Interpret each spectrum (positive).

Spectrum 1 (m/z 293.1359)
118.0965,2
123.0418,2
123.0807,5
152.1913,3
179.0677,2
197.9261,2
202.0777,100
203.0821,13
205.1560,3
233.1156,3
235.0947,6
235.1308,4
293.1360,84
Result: No annotation. Retention time: 743 s.

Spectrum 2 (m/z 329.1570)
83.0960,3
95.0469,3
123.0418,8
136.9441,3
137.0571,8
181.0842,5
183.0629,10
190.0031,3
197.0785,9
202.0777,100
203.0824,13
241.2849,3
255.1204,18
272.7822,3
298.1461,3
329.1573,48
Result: Unassigned. Retention time: 745 s.

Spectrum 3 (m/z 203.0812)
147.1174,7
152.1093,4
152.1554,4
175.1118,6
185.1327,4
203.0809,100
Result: No confident match or formula. Retention time: 753 s.

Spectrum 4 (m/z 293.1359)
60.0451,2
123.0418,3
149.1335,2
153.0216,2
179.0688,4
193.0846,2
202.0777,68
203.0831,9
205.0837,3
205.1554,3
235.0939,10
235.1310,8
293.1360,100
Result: Unknown. Retention time: 754 s.

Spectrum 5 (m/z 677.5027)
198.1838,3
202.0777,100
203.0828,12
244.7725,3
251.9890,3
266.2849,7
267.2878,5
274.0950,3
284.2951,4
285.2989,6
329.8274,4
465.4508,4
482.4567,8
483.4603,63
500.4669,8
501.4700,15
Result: No annotation. Retention time: 754 s.

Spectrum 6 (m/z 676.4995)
95.0855,4 = C7H11+
119.0756,3
184.9321,3
202.0777,100
203.0803,19
216.1963,6 = C12H26NO2+
250.9847,3
266.2844,17 = C18H36N+
284.2950,21 = C18H38NO+
293.7097,3
349.7014,3
464.4463,6 = C30H58NO2+
482.4570,64 = C30H60NO3+
500.4668,29 = C30H62NO4+
520.4003,3
631.2943,3
Result: Ion C36H70NO10+, likely [M+H]+ of C36H69NO10; structure open. Retention time: 760 s.
Structure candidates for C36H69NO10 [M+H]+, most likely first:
- CCCCCCCCCCCCCCCC(O)C(COC1OC(C(=O)O)C(O)C(O)C1O)NC(=O)C(O)CCCCCCCCCC (in silico): 0.22
- not listed: 0.78

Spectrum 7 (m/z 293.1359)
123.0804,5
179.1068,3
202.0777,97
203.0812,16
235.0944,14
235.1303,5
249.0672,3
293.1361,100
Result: Unknown. Retention time: 761 s.

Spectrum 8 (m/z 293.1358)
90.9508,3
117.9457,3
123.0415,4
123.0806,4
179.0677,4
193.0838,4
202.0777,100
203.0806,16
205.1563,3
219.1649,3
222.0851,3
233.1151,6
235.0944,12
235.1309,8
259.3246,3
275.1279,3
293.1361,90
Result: No confident match or formula. Retention time: 776 s.

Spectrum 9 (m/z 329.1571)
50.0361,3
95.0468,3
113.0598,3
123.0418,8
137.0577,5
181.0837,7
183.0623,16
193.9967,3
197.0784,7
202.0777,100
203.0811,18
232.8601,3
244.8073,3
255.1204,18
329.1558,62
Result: No annotation. Retention time: 782 s.

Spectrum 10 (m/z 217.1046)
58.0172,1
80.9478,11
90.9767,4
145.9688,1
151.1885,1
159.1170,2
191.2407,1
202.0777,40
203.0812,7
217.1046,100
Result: Not annotated. Retention time: 787 s.

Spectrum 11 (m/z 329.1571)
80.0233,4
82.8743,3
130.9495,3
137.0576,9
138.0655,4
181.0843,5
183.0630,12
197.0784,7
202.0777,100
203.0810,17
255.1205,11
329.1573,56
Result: Not annotated. Retention time: 788 s.

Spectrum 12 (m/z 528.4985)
60.0444,9 = C2H6NO+
67.0543,2
69.0699,3
81.0699,4
83.0855,5 = C6H11+
95.0853,5 = C7H11+
97.1012,3
109.1012,4
111.1167,2
202.0777,34
203.0811,6
244.2270,11 = C14H30NO2+
254.2843,4 = C17H36N+
266.2841,25 = C18H36N+
284.2946,24 = C18H38NO+
492.4782,9 = C32H62NO2+ loss of 2 H2O
510.4385,3
510.4879,100 = C32H64NO3+ loss of H2O
528.4991,13 = precursor
Result: Ion C32H66NO4+, likely [M+H]+ of C32H65NO4; structure open. Class: Sphingolipids. Retention time: 793 s.

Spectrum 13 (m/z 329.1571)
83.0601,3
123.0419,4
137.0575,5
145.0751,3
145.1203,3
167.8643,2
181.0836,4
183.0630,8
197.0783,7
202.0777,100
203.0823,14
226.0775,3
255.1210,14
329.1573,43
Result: Unassigned. Retention time: 796 s.

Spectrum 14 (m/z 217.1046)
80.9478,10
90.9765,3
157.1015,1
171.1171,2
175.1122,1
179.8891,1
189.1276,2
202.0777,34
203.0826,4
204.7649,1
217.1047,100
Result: Unassigned. Retention time: 805 s.

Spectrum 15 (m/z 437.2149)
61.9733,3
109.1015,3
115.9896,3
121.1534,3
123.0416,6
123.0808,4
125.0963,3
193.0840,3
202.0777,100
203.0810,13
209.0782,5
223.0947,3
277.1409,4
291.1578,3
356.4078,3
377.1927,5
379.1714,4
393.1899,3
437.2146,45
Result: No confident match or formula. Retention time: 810 s.

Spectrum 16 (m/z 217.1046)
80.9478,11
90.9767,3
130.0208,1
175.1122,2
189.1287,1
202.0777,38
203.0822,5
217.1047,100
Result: Unassigned. Retention time: 817 s.

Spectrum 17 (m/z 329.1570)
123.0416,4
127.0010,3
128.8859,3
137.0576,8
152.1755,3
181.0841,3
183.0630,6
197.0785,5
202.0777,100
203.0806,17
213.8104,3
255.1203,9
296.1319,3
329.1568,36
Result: No confident match or formula. Retention time: 819 s.

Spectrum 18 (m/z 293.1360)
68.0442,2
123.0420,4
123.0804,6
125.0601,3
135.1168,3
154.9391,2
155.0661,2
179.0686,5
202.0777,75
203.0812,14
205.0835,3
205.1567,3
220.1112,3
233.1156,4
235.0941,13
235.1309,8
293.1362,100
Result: No confident match or formula. Retention time: 823 s.

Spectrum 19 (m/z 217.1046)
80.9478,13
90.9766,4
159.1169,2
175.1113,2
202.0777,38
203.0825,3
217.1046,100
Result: Not annotated. Retention time: 829 s.

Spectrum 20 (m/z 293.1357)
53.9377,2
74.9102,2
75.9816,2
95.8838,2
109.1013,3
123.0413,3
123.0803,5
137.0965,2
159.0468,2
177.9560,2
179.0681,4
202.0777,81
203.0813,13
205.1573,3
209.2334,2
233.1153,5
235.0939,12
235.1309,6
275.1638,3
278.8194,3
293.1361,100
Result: Unassigned. Retention time: 831 s.

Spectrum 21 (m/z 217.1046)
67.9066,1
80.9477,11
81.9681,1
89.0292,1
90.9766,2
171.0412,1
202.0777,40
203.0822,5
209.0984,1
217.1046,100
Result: Not annotated. Retention time: 835 s.

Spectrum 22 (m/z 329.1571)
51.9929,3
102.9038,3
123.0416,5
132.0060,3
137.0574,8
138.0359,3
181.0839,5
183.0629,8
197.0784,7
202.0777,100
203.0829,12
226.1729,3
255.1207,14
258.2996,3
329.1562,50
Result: Unknown. Retention time: 836 s.

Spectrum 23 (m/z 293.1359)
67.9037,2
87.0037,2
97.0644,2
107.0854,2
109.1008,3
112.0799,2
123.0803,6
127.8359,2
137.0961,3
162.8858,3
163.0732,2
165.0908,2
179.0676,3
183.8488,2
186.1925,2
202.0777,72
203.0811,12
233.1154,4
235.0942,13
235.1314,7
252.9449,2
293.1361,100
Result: No confident match or formula. Retention time: 848 s.

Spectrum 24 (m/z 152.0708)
124.0756,12 = C7H10NO+ loss of CO
134.0963,11
138.9535,1
152.0706,100 = precursor
Result: Ion C8H10NO2+, likely [M+H]+ of C8H9NO2; structure open. Retention time: 850 s.

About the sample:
Listed for the study as a whole: Synechococcus, environmental samples
Acquired on: Orbitrap Exploris 480
Preparation in this study: Seawater DOM extracted by PPL SPE, mixed with Synechococcus methanol extract, redissolved in 50% methanol. Hypersil Gold C18 column, water/acetonitrile with 0.1% formic acid gradient, Orbitrap Exploris 480, HESI positive mode, MS2 DDA.
Method: Pos mode, MS2, Orbitrap Exploris 480, C18
Material: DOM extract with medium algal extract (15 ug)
Title: DOM Interlab Ring Trial LCMS - Lab 26
